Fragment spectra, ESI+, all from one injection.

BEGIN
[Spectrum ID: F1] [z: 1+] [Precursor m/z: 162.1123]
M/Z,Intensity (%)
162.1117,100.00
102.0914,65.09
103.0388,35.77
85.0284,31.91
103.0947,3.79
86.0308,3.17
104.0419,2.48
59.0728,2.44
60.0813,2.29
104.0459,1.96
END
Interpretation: Composition C7H16NO3+; not identified further. Estimated probability 1.00. Retention 0.7 min. Collision energy 15.

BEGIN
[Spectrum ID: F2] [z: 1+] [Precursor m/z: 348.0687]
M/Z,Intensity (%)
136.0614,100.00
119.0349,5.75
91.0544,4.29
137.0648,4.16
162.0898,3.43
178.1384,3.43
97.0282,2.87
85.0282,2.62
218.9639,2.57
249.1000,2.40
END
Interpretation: Ion C10H15N5O7P+, likely [M+H]+ of C10H14N5O7P; structure open. Estimated probability 0.90. Retention 0.9 min. Collision energy 15.
Ranked candidates for C10H14N5O7P [M+H]+: 2'-Adenylic acid, Nc1ncnc2c1ncn2C1OC(CO)C(O)C1OP(=O)(O)O: 21%; 3'-AMP, Nc1ncnc2c1ncn2C1OC(CO)C(OP(=O)(O)O)C1O: 7%; adenosine 5'-monophosphate, Nc1ncnc2c1ncn2C1OC(COP(=O)(O)O)C(O)C1O: 3%; not listed: 69%

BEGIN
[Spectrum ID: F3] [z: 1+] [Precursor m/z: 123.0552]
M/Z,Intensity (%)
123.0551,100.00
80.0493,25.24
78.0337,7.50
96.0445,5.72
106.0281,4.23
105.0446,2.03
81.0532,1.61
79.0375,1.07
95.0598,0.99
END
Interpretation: C6H6N2O, seen as [M+H]+; assigned to Nicotinamide, NC(=O)c1cccnc1. Class: Pyridines and derivatives. Estimated probability 0.91. Retention 0.9 min. Collision energy 15.
Ranked candidates for C6H6N2O [M+H]+: Nicotinamide, NC(=O)c1cccnc1: 91%; not listed: 9%

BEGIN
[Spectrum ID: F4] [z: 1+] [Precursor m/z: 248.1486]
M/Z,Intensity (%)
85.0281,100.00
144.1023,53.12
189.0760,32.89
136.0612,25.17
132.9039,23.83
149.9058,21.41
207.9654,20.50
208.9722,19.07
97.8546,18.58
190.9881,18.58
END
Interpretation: CAR 4:0;O, C11H21NO5, [M+H]+; acylcarnitine by its class-specific fragments. Only the carbons, unsaturation and extra oxygens of the chain are known. Retention 1.1 min. Collision energy 15.

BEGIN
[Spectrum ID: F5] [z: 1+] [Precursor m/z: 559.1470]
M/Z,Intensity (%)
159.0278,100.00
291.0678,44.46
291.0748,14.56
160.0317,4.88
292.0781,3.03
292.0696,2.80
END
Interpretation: Composition C20H24N8NaO10+; not identified further. Estimated probability 0.99. Retention 1.6 min. Collision energy 15.
Ranked candidates for C10H12N4O5 [2M+Na]+: Inosine, O=c1nc[nH]c2c1ncn2C1OC(CO)C(O)C1O: 30%; not listed: 70%

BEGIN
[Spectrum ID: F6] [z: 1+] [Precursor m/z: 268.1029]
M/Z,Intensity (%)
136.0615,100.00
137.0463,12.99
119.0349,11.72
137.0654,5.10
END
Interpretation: C10H13N5O4, seen as [M+H]+; assigned to Adenosine, Nc1ncnc2c1ncn2C1OC(CO)C(O)C1O. Estimated probability 0.92. Retention 1.7 min. Collision energy 15.
Ranked candidates for C10H13N5O4 [M+H]+: Adenosine, Nc1ncnc2c1ncn2C1OC(CO)C(O)C1O: 92%; not listed: 8%

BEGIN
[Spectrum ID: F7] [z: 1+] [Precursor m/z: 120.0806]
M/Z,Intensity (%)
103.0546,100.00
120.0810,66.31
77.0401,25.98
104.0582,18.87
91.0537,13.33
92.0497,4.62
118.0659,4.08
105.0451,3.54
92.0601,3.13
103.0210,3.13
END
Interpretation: Composition C8H10N+; not identified further. Estimated probability 1.00. Retention 1.9 min. Collision energy 15.

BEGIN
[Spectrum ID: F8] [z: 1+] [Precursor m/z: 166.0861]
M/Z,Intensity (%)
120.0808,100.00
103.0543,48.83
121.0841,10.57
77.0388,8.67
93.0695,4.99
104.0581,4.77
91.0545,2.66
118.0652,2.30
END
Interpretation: Peaks explained: 120.0808 C8H10N+, 103.0543 C8H7+, 77.0388 C6H5+. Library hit: Phenylalanine; C9H11NO2; [M+H]+; c1(CC(N)C(=O)O)ccccc1. Stereochemistry is not determined. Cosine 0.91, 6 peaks. Retention 2.0 min. Collision energy 15.

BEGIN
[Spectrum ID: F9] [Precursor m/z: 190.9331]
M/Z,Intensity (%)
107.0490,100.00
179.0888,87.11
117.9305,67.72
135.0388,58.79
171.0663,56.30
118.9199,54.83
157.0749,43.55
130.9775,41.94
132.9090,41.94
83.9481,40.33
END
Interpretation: Not annotated. Retention 4.2 min. Collision energy 15.

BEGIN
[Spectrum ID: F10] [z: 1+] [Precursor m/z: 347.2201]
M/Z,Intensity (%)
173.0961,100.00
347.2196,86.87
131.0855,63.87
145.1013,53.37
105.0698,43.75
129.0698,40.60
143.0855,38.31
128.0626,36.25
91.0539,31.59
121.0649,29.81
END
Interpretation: Ion C21H31O4+, likely [M+H]+ of C21H30O4; structure open. Estimated probability 0.90. Retention 6.4 min. Collision energy 15.
Ranked candidates for C21H30O4 [M+H]+: CC(=O)C1(O)CCC2C3CC=C4CC(=O)CCC4(C)C3C(O)CC21C: 18%; CC(=O)C1(O)CCC2C3C(=O)C=C4CC(O)CCC4(C)C3CCC21C: 6%; CC(=O)C1CCC2C3C(=O)C=C4CC(O)CCC4(C)C3C(O)CC12C: 5%; not listed: 71%

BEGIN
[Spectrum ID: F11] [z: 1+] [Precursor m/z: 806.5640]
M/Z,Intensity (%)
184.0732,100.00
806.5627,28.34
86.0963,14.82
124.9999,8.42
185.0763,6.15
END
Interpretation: Main product ions: 184.0732 C5H15NO4P+, 124.9999 C2H6O4P+, 86.0963 C5H12N+. phosphatidylcholine; PC 38:6; C46H80NO8P; [M+H]+. Retention 6.5 min. Collision energy 15.

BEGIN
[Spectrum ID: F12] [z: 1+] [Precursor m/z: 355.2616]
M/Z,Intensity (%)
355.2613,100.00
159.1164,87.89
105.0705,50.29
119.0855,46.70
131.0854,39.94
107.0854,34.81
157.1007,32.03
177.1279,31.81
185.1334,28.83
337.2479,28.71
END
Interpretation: Composition C24H35O2+; not identified further. Estimated probability 0.97. Retention 6.7 min. Collision energy 15.

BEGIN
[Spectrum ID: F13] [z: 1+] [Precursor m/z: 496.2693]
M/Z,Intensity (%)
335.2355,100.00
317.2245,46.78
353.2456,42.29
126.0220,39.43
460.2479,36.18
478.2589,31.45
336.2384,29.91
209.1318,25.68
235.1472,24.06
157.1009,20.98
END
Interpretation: Composition C26H42NO6S+; not identified further. Estimated probability 1.00. Retention 6.8 min. Collision energy 15.

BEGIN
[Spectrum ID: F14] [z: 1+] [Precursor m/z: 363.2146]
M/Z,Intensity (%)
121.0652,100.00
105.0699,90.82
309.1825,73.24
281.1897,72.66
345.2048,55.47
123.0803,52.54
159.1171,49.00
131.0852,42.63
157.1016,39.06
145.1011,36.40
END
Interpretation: Fragments: 345.2048 C21H29O4+, 281.1897 C20H25O+, 121.0652 C8H9O+, 105.0699 C8H9+. Ion C21H31O5+, likely [M+H]+ of C21H30O5; structure open. Estimated probability 0.95. Retention 6.8 min. Collision energy 15.
Ranked candidates for C21H30O5 [M+H]+: Hydrocortisone, CC12CCC(=O)C=C1CCC1C2C(O)CC2(C)C1CCC2(O)C(=O)CO: 13%; 6-Hydroxycorticosterone, CC12CCC(=O)C=C1C(O)CC1C2C(O)CC2(C)C(C(=O)CO)CCC12: 7%; CC12CCC(=O)C=C1CCC1C2C(O)CC2(C=O)C(C(O)CO)CCC12: 6%; CC12CCC(=O)C=C1CCC1C2C(O)CC2(C)C(C(=O)C(O)O)CCC12: 5%; not listed: 69%

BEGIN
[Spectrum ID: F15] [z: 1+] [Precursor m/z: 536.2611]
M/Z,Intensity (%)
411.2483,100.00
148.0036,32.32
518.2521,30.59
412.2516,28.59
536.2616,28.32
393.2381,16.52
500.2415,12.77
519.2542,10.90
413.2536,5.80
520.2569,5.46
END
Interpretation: Level 2: C26H43NO7S | [M+Na]+ | CC(CCC(=O)NCCS(=O)(=O)O)C1CCC2C3C(O)CC4CC(=O)CCC4(C)C3CC(O)C12C. Retention 6.8 min. Collision energy 15.

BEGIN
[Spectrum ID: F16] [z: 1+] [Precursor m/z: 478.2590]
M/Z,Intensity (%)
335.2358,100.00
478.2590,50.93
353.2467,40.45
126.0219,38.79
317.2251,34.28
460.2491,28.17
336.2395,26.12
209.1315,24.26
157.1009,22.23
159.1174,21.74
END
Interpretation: Composition C26H40NO5S+; not identified further. Estimated probability 1.00. Possibly an in-source product of F13. Retention 6.8 min. Collision energy 15.

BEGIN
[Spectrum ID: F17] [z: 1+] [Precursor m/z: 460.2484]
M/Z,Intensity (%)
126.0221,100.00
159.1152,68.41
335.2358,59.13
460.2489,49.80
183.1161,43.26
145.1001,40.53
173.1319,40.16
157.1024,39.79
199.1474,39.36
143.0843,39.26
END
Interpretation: Composition C26H38NO4S+; not identified further. Another ion of the same compound would help confirm this. Estimated probability 0.96. Co-elutes with F16, which gives this ion as a fragment: possibly formed in the source. Retention 6.9 min. Collision energy 15.

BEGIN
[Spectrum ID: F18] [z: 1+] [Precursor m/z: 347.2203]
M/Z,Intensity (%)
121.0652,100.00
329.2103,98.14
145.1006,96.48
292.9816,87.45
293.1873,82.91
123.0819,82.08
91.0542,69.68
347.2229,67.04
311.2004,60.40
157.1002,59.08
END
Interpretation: Main product ions: 329.2103 C21H29O3+, 121.0652 C8H9O+. Formula C21H30O4, ion [M+H]+. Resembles Corticosterone (CC12CCC(=O)C=C1CCC1C2C(O)CC2(C)C(C(=O)CO)CCC12) but not peak for peak; possibly an isomer. Retention 7.1 min. Collision energy 15.

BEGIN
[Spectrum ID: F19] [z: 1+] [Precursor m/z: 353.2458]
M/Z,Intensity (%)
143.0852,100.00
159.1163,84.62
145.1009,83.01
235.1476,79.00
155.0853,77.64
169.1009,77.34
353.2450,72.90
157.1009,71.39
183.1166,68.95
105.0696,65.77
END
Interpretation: Composition C24H33O2+; not identified further. Estimated probability 1.00. Retention 7.3 min. Collision energy 15.

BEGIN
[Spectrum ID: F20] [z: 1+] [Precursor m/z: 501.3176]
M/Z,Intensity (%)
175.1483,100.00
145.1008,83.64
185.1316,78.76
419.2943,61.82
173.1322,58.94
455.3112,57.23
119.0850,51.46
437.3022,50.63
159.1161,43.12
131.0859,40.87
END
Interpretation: Main product ions: 185.1316 C14H17+, 175.1483 C13H19+, 145.1008 C11H13+. Ion C30H45O6+, likely [M+H]+ of C30H44O6; structure open. Estimated probability 0.77. Retention 7.8 min. Collision energy 15.
Ranked candidates for C30H44O6 [M+H]+: Diospyric acid a, C=C1CCC2(C(=O)O)CCC3(C)C(=CCC4C5(C)CCC(O)C(C)(C(=O)O)C5CCC43C)C2C1(C)O: 7%; CC1=C(C)C2C3=CCC4C5(C)CC(O)C(O)C(C)(C(=O)O)C5CCC4(C)C3(C)CCC2C(C(=O)O)C1: 3%; not listed: 90%

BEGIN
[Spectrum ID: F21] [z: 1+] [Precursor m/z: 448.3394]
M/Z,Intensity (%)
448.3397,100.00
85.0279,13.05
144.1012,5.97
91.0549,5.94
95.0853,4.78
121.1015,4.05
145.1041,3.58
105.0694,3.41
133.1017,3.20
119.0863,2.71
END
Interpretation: Fragment formulas: 144.1012 C7H14NO2+, 85.0279 C4H5O2+. Composition C27H46NO4+; not identified further. Estimated probability 0.98. Retention 8.1 min. Collision energy 15.

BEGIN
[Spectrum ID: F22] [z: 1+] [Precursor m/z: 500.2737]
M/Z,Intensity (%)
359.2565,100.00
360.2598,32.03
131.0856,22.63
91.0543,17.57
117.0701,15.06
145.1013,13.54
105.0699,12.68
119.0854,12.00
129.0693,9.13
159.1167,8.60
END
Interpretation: Fragment formulas: 359.2565 C23H35O3+, 131.0856 C10H11+, 91.0543 C7H7+. Lipid: LPE 20:5 (C25H42NO7P, [M+H]+). Double-bond position and branching are not determined. Retention 8.2 min. Collision energy 15.

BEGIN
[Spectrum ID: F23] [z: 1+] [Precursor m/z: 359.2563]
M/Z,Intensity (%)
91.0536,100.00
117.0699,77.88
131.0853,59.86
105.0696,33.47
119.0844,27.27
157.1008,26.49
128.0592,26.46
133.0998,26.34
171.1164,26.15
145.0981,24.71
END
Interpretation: Composition C23H35O3+; not identified further. Possibly formed in the source. Estimated probability 0.97. Retention 8.2 min. Collision energy 15.

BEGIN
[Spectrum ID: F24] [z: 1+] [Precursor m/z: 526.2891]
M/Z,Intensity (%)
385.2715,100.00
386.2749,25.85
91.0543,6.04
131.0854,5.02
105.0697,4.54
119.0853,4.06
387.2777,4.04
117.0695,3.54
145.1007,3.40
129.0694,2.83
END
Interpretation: Assigned ions: 131.0854 C10H11+, 119.0853 C9H11+, 105.0697 C8H9+, 91.0543 C7H7+. [M+H]+ of LPE 22:6, C27H44NO7P (rule-based lipid annotation). Retention 8.5 min. Collision energy 15.

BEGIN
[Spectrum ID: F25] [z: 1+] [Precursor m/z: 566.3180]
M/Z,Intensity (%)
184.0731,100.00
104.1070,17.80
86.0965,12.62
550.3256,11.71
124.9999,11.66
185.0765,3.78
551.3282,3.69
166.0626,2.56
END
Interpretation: Composition C28H50NNaO7P+; not identified further. Class: Glycerophospholipids. Another ion of the same compound would help confirm this. Estimated probability 0.98. Retention 8.6 min. Collision energy 15.

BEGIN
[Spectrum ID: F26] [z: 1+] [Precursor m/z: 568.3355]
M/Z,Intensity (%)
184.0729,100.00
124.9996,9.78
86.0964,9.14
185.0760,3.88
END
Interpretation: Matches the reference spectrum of LPC 22:6: C30H50NO7P, ion [M+H]+. Double-bond position and branching are not determined. Retention 8.6 min. Collision energy 15.

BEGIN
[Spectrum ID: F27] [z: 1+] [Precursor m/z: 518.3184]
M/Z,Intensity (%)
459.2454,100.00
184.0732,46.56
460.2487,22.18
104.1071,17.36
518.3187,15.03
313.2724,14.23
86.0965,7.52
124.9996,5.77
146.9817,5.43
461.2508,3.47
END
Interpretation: Lipid LPC 16:0 (C24H50NO7P, [M+Na]+); chains and positions are not fixed. Estimated probability 0.95. Retention 8.9 min. Collision energy 15.

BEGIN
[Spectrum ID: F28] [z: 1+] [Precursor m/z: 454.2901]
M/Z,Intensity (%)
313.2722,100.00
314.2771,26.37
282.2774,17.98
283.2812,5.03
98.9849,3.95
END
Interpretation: LPE 16:0, C21H44NO7P, [M+H]+; lysophosphatidylethanolamine by its class-specific fragments. Retention 8.9 min. Collision energy 15.

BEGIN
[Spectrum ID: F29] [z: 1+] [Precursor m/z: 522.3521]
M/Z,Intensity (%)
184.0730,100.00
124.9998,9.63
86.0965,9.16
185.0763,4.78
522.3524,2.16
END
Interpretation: Fragments: 184.0730 C5H15NO4P+, 124.9998 C2H6O4P+, 86.0965 C5H12N+. Composition C26H53NO7P+; not identified further. Estimated probability 1.00. Retention 9.0 min. Collision energy 15.

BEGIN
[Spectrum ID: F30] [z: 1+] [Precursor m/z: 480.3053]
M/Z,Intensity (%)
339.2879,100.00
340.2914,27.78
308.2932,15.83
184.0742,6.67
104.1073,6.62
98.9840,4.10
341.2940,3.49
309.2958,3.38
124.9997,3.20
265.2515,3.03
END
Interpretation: Main product ions: 339.2879 C21H39O3+, 308.2932 C20H38NO+, 104.1073 C5H14NO+. Composition C23H47NO7P+; not identified further. Class: Glycerophospholipids. Estimated probability 1.00. Retention 9.1 min. Collision energy 15.

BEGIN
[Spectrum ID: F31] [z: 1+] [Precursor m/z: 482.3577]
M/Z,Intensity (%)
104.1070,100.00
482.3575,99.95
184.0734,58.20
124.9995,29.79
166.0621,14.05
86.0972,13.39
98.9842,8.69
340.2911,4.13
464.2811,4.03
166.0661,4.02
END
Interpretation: [M+H]+ of LPC O-16:0, C24H52NO6P; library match, given at the level the spectrum supports. The spectrum gives chain length, not branching or attachment site. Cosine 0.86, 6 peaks. Retention 9.1 min. Collision energy 15.

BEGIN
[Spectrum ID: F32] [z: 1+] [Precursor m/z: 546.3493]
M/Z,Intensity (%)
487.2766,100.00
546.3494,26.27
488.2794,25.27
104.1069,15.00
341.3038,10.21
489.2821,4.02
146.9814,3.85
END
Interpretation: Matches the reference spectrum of LPC 18:0: C26H54NO7P, ion [M+Na]+. The spectrum gives chain length, not branching or attachment site. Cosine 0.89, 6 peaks. Retention 9.6 min. Collision energy 15.

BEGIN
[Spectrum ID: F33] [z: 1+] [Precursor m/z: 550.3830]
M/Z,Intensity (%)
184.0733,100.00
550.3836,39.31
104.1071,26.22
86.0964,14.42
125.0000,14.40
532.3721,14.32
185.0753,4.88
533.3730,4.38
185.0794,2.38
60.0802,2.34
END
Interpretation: Assigned ions: 184.0733 C5H15NO4P+, 104.1071 C5H14NO+, 86.0964 C5H12N+. Fragments are those of a lysophosphatidylcholine. Mass fits LPC 20:1, C28H56NO7P, as [M+H]+. Retention 9.6 min. Collision energy 15.

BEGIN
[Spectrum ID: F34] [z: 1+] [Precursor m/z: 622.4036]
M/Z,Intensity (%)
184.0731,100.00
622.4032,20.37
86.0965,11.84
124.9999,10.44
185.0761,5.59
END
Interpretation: Ion C31H61NO9P+, likely [M]+ of C31H61NO9P; structure open. Estimated probability 0.95. Retention 9.8 min. Collision energy 15.

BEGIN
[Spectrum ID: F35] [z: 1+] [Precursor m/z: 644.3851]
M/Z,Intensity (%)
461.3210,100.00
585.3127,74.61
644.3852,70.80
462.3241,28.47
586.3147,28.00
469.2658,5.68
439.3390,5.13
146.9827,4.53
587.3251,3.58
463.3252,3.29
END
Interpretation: Assigned ions: 585.3127 C28H51NaO9P+, 469.2658 C23H43NaO6P+, 461.3210 C26H46NaO5+. Lipid PC 23:1;O (C31H60NO9P, [M+Na]+); chains and positions are not fixed. Estimated probability 0.92. Retention 9.8 min. Collision energy 15.

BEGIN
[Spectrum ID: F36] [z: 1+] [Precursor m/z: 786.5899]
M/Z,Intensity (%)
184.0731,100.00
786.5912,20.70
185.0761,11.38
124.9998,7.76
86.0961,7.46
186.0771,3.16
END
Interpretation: Composition C44H85NO8P+; not identified further. Estimated probability 1.00. Retention 10.1 min. Collision energy 15.

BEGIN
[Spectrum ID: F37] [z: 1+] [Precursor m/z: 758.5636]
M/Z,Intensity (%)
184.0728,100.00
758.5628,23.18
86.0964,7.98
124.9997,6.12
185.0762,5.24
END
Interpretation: Fragments: 184.0728 C5H15NO4P+, 124.9997 C2H6O4P+, 86.0964 C5H12N+. [M+H]+ of PC 34:2, C42H80NO8P (rule-based lipid annotation). Retention 10.2 min. Collision energy 15.

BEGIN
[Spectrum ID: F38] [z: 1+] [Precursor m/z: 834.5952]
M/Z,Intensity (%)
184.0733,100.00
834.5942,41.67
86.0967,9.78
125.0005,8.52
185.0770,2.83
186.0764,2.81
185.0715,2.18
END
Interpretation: Main product ions: 184.0733 C5H15NO4P+, 125.0005 C2H6O4P+, 86.0967 C5H12N+. phosphatidylcholine; PC 40:6; C48H84NO8P; [M+H]+. Retention 10.9 min. Collision energy 15.

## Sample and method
MS platform: Waters SYNAPT G2-S
